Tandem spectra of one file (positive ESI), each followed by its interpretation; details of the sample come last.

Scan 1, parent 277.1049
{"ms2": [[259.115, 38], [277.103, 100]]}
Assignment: Unknown. It comes off at 128 s.

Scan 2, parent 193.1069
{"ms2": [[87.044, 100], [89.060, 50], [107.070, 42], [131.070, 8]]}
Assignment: C8H17O5+; most likely C8H16O5 as [M+H]+. No structure assigned. Confidence 0.95. It comes off at 120 s.
Peak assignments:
87.044 C4H7O2+
89.060 C4H9O2+
107.070 C4H11O3+
131.070 C6H11O3+

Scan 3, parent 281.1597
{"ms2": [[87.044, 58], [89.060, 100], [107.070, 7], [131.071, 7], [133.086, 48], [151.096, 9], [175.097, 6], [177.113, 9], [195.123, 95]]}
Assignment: C12H25O7+; most likely C12H24O7 as [M+H]+. No structure assigned. Confidence 0.99. It comes off at 184 s.
Peak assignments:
87.044 C4H7O2+
89.060 C4H9O2+
107.070 C4H11O3+
131.071 C6H11O3+
151.096 C6H15O4+
175.097 C8H15O4+
177.113 C8H17O4+
195.123 C8H19O5+

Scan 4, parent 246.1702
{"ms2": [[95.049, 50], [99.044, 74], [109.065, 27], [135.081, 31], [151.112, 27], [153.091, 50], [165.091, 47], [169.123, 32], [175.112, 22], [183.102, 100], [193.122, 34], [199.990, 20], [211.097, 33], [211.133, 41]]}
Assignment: Composition C12H24NO4+; not identified further. Confidence 1.00. It comes off at 194 s.
Peak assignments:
95.049 C6H7O+
99.044 C5H7O2+
109.065 C7H9O+
135.081 C9H11O+
151.112 C10H15O+
153.091 C9H13O2+
165.091 C10H13O2+
169.123 C10H17O2+
175.112 C12H15O+
183.102 C10H15O3+
193.122 C12H17O2+
211.133 C12H19O3+

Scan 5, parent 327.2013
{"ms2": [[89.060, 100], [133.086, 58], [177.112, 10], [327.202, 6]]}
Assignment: Composition C14H31O8+; not identified further. Confidence 1.00. It comes off at 163 s.
Peak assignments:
89.060 C4H9O2+
177.112 C8H17O4+
327.202 C14H31O8+ (precursor)

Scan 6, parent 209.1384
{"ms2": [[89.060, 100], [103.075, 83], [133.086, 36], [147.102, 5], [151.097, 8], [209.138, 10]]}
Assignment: Composition C9H21O5+; not identified further. Likely class: Organooxygen compounds. Confidence 1.00. It comes off at 147 s.
Peak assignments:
89.060 C4H9O2+
103.075 C5H11O2+
147.102 C7H15O3+
151.097 C6H15O4+
209.138 C9H21O5+ (precursor)

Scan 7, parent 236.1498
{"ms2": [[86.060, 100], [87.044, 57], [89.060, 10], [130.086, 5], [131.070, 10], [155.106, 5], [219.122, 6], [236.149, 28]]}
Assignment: C10H22NO5+; most likely C10H21NO5 as [M+H]+. No structure assigned. Confidence 0.97. It comes off at 123 s.
Chance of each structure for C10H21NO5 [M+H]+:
2-[2-(2-hydroxyethoxy)ethoxy]ethyl 4-aminobutanoate, NCCCC(=O)OCCOCCOCCO: 0.48
4-[2-[2-(2-hydroxyethoxy)ethoxy]ethoxy]butanamide, NC(=O)CCCOCCOCCOCCO: 0.04
something else: 0.48
Peak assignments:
86.060 C4H8NO+
87.044 C4H7O2+
89.060 C4H9O2+
130.086 C6H12NO2+
131.070 C6H11O3+
155.106 C9H15O2+
219.122 C10H19O5+
236.149 C10H22NO5+ (precursor)

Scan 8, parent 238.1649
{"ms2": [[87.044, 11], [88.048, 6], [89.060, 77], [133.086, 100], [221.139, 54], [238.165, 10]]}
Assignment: Composition C10H24NO5+; not identified further. Confidence 1.00. It comes off at 183 s.
Peak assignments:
87.044 C4H7O2+
89.060 C4H9O2+
221.139 C10H21O5+
238.165 C10H24NO5+ (precursor)

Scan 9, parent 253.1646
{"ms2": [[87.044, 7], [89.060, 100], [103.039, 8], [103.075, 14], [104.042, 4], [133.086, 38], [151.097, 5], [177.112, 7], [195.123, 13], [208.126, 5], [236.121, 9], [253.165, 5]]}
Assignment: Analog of Tetraethyleneglycol monobutyl ether (CCCCOCCOCCOCCOCCO); mass difference +1.9793, +O -CH2. That gives C11H24O6 ([M+H]+). Treat the relationship as a lead only. It comes off at 176 s.
Peak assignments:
87.044 C4H7O2+
89.060 C4H9O2+
103.075 C5H11O2+
151.097 C6H15O4+
177.112 C8H17O4+
195.123 C8H19O5+
253.165 C11H25O6+ (precursor)

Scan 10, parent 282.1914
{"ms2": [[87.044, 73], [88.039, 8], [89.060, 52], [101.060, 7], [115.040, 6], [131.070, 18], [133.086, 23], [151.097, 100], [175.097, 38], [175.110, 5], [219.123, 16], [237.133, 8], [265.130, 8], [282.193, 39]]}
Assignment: Composition C12H28NO6+; not identified further. Confidence 0.99. It comes off at 158 s.
Peak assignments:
87.044 C4H7O2+
88.039 C3H6NO2+
89.060 C4H9O2+
101.060 C5H9O2+
115.040 C5H7O3+
131.070 C6H11O3+
151.097 C6H15O4+
219.123 C10H19O5+
237.133 C10H21O6+
282.193 C12H28NO6+ (precursor)

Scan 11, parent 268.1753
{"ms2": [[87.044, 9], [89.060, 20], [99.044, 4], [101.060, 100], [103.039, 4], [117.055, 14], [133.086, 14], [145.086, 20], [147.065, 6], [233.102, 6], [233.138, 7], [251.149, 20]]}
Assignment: C11H26NO6+; most likely C11H22O6 as [M+NH4]+. No structure assigned. Confidence 0.99. It comes off at 161 s.
Peak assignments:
87.044 C4H7O2+
89.060 C4H9O2+
99.044 C5H7O2+
101.060 C5H9O2+
103.039 C4H7O3+
117.055 C5H9O3+
145.086 C7H13O3+
147.065 C6H11O4+
233.138 C11H21O5+
251.149 C11H23O6+

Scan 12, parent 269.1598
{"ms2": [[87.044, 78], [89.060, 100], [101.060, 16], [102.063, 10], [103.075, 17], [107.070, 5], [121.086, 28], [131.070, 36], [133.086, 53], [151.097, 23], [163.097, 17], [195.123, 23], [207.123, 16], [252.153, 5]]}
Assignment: C11H25O7+; most likely C11H24O7 as [M+H]+. No structure assigned. Confidence 0.99. It comes off at 153 s.
Peak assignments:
87.044 C4H7O2+
89.060 C4H9O2+
101.060 C5H9O2+
103.075 C5H11O2+
107.070 C4H11O3+
121.086 C5H13O3+
131.070 C6H11O3+
151.097 C6H15O4+
163.097 C7H15O4+
195.123 C8H19O5+
207.123 C9H19O5+

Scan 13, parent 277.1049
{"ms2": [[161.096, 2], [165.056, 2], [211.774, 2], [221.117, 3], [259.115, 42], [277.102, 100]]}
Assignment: Unknown. It comes off at 113 s.

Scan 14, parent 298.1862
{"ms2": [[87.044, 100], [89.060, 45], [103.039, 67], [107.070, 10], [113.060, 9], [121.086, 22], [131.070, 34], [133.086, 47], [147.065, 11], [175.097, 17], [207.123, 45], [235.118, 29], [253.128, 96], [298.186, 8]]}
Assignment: C12H28NO7+; most likely C12H24O7 as [M+NH4]+. No structure assigned. Confidence 0.97. It comes off at 147 s.
Chance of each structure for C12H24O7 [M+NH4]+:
CCOC(=O)COCCOCCOCCOCCO: 0.48
something else: 0.52
Peak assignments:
87.044 C4H7O2+
89.060 C4H9O2+
103.039 C4H7O3+
107.070 C4H11O3+
113.060 C6H9O2+
121.086 C5H13O3+
131.070 C6H11O3+
147.065 C6H11O4+
207.123 C9H19O5+
235.118 C10H19O6+
253.128 C10H21O7+
298.186 C12H28NO7+ (precursor)

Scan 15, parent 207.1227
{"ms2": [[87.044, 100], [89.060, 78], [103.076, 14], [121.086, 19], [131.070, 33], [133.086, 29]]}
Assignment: Composition C9H19O5+; not identified further. Confidence 1.00. May be an in-source fragment of scan 12. It comes off at 156 s.
Peak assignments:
87.044 C4H7O2+
89.060 C4H9O2+
103.076 C5H11O2+
121.086 C5H13O3+
131.070 C6H11O3+

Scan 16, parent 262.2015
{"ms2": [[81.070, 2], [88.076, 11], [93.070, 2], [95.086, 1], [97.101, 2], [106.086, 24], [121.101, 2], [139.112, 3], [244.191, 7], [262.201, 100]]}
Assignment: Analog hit: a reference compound | O=C(CCCCCCCCCO)N(CCO)CCO | [M+H]+ | delta -14.0157 | -CH2. Likely C13H27NO4, observed as [M+H]+. Most simply one CH2 fewer (demethylated form or lower homolog), position undetermined. The scaffold is a hypothesis. It comes off at 171 s.
Peak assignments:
81.070 C6H9+
88.076 C4H10NO+
93.070 C7H9+
95.086 C7H11+
97.101 C7H13+
106.086 C4H12NO2+
121.101 C9H13+
139.112 C9H15O+
244.191 C13H26NO3+
262.201 C13H28NO4+ (precursor)

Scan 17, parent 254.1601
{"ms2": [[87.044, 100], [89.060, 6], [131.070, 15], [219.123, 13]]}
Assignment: Composition C10H24NO6+; not identified further. Confidence 1.00. It comes off at 115 s.
Peak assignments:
87.044 C4H7O2+
89.060 C4H9O2+
131.070 C6H11O3+
219.123 C10H19O5+

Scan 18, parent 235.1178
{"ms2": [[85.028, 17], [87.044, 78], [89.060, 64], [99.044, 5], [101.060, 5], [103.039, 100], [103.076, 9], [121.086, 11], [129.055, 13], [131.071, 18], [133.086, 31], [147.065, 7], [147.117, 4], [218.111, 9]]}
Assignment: Composition C10H19O6+; not identified further. Confidence 0.99. It comes off at 134 s.
Peak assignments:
85.028 C4H5O2+
87.044 C4H7O2+
89.060 C4H9O2+
99.044 C5H7O2+
101.060 C5H9O2+
103.039 C4H7O3+
103.076 C5H11O2+
121.086 C5H13O3+
129.055 C6H9O3+
131.071 C6H11O3+
147.065 C6H11O4+

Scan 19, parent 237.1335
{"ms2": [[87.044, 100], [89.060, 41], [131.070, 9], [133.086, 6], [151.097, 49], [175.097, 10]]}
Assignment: C10H21O6+; most likely C10H20O6 as [M+H]+. No structure assigned. Confidence 0.99. It comes off at 157 s.
Chance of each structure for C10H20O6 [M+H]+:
O=C(O)CCCOCCOCCOCCO (in silico): 0.11
something else: 0.89
Peak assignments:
87.044 C4H7O2+
89.060 C4H9O2+
131.070 C6H11O3+
151.097 C6H15O4+
175.097 C8H15O4+

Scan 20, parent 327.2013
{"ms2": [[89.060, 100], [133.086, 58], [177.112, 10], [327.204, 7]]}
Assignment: C14H30O8, seen as [M+H]+; assigned to heptaethylene glycol, OCCOCCOCCOCCOCCOCCOCCO. Confidence 0.98. It comes off at 127 s.
Chance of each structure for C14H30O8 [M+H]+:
heptaethylene glycol, OCCOCCOCCOCCOCCOCCOCCO: 0.98
something else: 0.02
Peak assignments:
89.060 C4H9O2+
177.112 C8H17O4+
327.204 C14H31O8+ (precursor)

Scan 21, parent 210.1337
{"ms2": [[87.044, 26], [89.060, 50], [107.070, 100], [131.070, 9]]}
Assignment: Composition C8H20NO5+; not identified further. Confidence 1.00. It comes off at 127 s.
Peak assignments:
87.044 C4H7O2+
89.060 C4H9O2+
107.070 C4H11O3+
131.070 C6H11O3+

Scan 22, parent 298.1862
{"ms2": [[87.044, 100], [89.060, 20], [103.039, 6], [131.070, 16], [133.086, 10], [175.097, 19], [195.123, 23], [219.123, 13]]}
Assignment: C12H28NO7+; most likely C12H24O7 as [M+NH4]+. No structure assigned. Confidence 0.96. It comes off at 175 s.
Chance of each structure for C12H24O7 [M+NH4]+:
O=CCOCCOCCOCCOCCOCCO: 0.13
1,4,7,10,13,16-hexaoxacyclooctadecan-2-ol, OC1COCCOCCOCCOCCOCCO1: 0.06
something else: 0.81
Peak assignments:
87.044 C4H7O2+
89.060 C4H9O2+
103.039 C4H7O3+
131.070 C6H11O3+
195.123 C8H19O5+
219.123 C10H19O5+

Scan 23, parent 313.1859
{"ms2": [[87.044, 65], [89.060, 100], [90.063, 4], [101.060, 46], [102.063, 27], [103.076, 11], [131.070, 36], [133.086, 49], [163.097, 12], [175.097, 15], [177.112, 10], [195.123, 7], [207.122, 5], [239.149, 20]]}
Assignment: C13H29O8+; most likely C13H28O8 as [M+H]+. No structure assigned. Confidence 0.94. It comes off at 180 s.
Peak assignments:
87.044 C4H7O2+
89.060 C4H9O2+
101.060 C5H9O2+
103.076 C5H11O2+
131.070 C6H11O3+
163.097 C7H15O4+
177.112 C8H17O4+
195.123 C8H19O5+
207.122 C9H19O5+
239.149 C10H23O6+

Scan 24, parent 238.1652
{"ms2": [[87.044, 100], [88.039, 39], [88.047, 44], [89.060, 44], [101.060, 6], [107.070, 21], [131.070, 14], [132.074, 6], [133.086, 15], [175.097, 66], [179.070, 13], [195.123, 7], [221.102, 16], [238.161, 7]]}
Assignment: Composition C10H24NO5+; not identified further. Another ion of the same compound would help confirm this. Confidence 0.98. It comes off at 122 s.
Peak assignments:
87.044 C4H7O2+
89.060 C4H9O2+
101.060 C5H9O2+
107.070 C4H11O3+
175.097 C8H15O4+
195.123 C8H19O5+

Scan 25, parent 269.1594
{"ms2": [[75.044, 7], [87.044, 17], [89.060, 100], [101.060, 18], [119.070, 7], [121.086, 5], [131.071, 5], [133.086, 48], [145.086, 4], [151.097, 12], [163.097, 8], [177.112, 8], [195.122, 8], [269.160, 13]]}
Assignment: C11H25O7+; most likely C11H24O7 as [M+H]+. No structure assigned. Confidence 0.97. It comes off at 129 s.
Peak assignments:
75.044 C3H7O2+
87.044 C4H7O2+
89.060 C4H9O2+
101.060 C5H9O2+
119.070 C5H11O3+
121.086 C5H13O3+
131.071 C6H11O3+
145.086 C7H13O3+
151.097 C6H15O4+
163.097 C7H15O4+
177.112 C8H17O4+
195.122 C8H19O5+
269.160 C11H25O7+ (precursor)

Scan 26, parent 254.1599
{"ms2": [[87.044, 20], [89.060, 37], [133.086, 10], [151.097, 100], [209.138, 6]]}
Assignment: Composition C10H24NO6+; not identified further. Confidence 0.99. It comes off at 148 s.
Peak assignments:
87.044 C4H7O2+
89.060 C4H9O2+
151.097 C6H15O4+
209.138 C9H21O5+

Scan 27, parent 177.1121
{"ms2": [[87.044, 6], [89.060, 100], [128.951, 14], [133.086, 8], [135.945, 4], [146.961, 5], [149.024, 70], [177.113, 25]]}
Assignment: Composition C8H17O4+; not identified further. Confidence 0.98. It comes off at 118 s.
Peak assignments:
87.044 C4H7O2+
89.060 C4H9O2+
177.113 C8H17O4+ (precursor)

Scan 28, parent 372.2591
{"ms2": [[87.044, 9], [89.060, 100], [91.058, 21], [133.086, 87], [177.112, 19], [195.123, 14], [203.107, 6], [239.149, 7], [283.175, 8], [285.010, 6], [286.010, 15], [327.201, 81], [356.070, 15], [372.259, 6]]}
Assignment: C16H38NO8+; most likely C16H34O8 as [M+NH4]+. No structure assigned. Confidence 0.93. It comes off at 113 s.
Chance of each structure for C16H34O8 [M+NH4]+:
CCOCCOCCOCCOCCOCCOCCOCCO: 0.18
CC(C)(C)OOCCOCCOCCOCCOCCOCCO (in silico): 0.09
something else: 0.73
Peak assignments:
87.044 C4H7O2+
89.060 C4H9O2+
177.112 C8H17O4+
195.123 C8H19O5+
203.107 C13H15O2+
239.149 C10H23O6+
283.175 C12H27O7+
327.201 C14H31O8+
372.259 C16H38NO8+ (precursor)

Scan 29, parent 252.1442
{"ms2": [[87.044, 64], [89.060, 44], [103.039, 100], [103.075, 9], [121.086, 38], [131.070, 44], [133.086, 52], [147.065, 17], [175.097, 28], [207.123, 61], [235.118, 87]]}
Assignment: C10H22NO6+; most likely C10H18O6 as [M+NH4]+. No structure assigned. Confidence 0.95. It comes off at 184 s.
Chance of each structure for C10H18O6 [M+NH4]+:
O=C1COCCOCCOCCOCCO1 (in silico): 0.17
OCCOC=COC=COCCOCCO: 0.08
something else: 0.75
Peak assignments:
87.044 C4H7O2+
89.060 C4H9O2+
103.039 C4H7O3+
103.075 C5H11O2+
121.086 C5H13O3+
131.070 C6H11O3+
147.065 C6H11O4+
175.097 C8H15O4+
207.123 C9H19O5+
235.118 C10H19O6+

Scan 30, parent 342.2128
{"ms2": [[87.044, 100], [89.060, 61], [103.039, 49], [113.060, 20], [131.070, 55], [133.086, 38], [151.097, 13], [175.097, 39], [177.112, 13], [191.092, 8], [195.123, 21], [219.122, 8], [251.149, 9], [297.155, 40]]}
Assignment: C14H32NO8+; most likely C14H28O8 as [M+NH4]+. No structure assigned. Confidence 0.92. It comes off at 173 s.
Chance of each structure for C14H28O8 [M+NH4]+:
CCOC(=O)COCCOCCOCCOCCOCCO: 0.10
formylmethyl hexaethylene glycol, O=CCOCCOCCOCCOCCOCCOCCO: 0.09
something else: 0.81
Peak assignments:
87.044 C4H7O2+
89.060 C4H9O2+
103.039 C4H7O3+
113.060 C6H9O2+
131.070 C6H11O3+
151.097 C6H15O4+
175.097 C8H15O4+
177.112 C8H17O4+
195.123 C8H19O5+
251.149 C11H23O6+
297.155 C12H25O8+

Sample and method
Source given for the study: Ocean Environmental Samples
MS platform: Q Exactive
Method: Q Exactive LC-MS
Title: 220420 PlumesBlooms EnvMetabOrbi
Accession: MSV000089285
